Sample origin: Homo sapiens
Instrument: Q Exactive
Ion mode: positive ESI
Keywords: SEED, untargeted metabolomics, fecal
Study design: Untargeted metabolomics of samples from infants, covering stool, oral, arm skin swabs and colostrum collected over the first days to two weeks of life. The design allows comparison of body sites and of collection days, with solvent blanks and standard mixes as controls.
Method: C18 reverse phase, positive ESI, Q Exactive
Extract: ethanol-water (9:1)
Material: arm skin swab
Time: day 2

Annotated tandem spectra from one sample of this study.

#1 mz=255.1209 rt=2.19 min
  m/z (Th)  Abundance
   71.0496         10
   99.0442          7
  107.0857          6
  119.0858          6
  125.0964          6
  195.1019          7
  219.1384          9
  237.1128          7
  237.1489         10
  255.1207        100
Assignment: C11H20NaO5+; most likely C11H20O5 as [M+Na]+. No structure assigned. This ion alone may not settle the call.

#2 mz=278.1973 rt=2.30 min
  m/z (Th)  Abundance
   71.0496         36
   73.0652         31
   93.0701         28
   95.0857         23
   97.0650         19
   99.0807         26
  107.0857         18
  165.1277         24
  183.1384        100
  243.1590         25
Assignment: C13H28NO5+; most likely C13H24O5 as [M+NH4]+. No structure assigned.

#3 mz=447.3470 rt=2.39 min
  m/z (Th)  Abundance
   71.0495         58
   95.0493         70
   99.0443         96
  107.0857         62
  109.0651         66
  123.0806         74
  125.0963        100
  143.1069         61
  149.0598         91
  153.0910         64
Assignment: Peaks explained: 153.0910 C9H13O2+, 149.0598 C9H9O2+, 109.0651 C7H9O+, 107.0857 C8H11+, 99.0443 C5H7O2+, 95.0493 C6H7O+. Level 4: C28H47O4+.

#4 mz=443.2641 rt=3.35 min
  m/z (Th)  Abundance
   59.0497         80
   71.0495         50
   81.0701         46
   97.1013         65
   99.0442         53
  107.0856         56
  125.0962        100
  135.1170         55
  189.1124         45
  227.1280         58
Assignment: Main product ions: 227.1280 C12H19O4+, 135.1170 C10H15+, 107.0856 C8H11+, 99.0442 C5H7O2+, 97.1013 C7H13+, 59.0497 C3H7O+. Ion formula C23H39O8+; adduct and structure open.

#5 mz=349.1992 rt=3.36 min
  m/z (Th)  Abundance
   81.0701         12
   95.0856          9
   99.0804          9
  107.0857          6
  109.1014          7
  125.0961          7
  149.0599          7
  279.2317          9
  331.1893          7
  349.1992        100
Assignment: C18H30NaO5+; most likely C18H30O5 as [M+Na]+. No structure assigned.

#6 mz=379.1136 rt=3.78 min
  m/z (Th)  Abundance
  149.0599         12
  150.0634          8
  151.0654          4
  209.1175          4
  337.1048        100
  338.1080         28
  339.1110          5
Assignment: Peaks explained: 337.1048 C18H18NaO5+, 209.1175 C12H17O3+, 149.0599 C9H9O2+. C20H20NaO6+; most likely C20H20O6 as [M+Na]+. No structure assigned.

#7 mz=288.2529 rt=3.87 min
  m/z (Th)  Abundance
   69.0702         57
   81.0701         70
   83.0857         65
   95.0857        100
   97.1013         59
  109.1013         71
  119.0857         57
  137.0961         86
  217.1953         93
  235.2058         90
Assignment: Fragment formulas: 235.2058 C16H27O+, 217.1953 C16H25+, 137.0961 C9H13O+, 95.0857 C7H11+. C16H34NO3+; most likely C16H30O3 as [M+NH4]+. No structure assigned.

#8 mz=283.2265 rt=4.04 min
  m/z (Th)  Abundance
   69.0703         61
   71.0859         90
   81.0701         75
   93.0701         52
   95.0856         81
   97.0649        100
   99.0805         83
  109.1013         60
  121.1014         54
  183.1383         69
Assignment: Assigned ions: 97.0649 C6H9O+, 71.0859 C5H11+. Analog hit: FA 14:1 | [M+H]+ | delta +56.0262 | +C3H4O. 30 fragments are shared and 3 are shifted. Ion C17H31O3+, neutral C17H30O3. The link is tentative.

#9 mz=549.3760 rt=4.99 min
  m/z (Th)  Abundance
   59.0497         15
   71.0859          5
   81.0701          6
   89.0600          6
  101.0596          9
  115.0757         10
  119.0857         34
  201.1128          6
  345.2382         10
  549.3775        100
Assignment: C30H54NaO7+; most likely C30H54O7 as [M+Na]+. No structure assigned. This ion alone may not settle the call.

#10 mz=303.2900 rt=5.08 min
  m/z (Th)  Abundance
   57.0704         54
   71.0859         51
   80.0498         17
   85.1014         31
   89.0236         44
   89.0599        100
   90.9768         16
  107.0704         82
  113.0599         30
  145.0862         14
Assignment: Assigned ions: 107.0704 C4H11O3+, 57.0704 C4H9+. C18H39O3+; most likely C18H38O3 as [M+H]+. No structure assigned.
Structure candidates for C18H38O3 [M+H]+, most likely first: 2-(2-tetradecoxyethoxy)ethanol, CCCCCCCCCCCCCCOCCOCCO: 0.37 | not listed: 0.63

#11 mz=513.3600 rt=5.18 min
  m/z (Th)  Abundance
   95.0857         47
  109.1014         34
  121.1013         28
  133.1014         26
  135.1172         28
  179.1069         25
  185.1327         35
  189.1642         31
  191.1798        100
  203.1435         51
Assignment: Peaks explained: 203.1435 C14H19O+, 191.1798 C14H23+, 189.1642 C14H21+, 185.1327 C14H17+, 109.1014 C8H13+, 95.0857 C7H11+. Formula only (level 4): C32H48O5, [M+H]+.

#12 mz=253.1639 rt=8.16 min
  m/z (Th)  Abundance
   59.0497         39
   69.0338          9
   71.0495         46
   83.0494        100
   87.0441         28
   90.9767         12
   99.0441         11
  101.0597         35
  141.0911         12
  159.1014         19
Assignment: Peaks explained: 101.0597 C5H9O2+, 83.0494 C5H7O+, 71.0495 C4H7O+, 59.0497 C3H7O+. C11H25O6+; most likely C11H24O6 as [M+H]+. No structure assigned.
Structure candidates for C11H24O6 [M+H]+, most likely first: CC(O)COCC(CO)(CO)COCC(C)O (in silico): 0.15 | not listed: 0.85
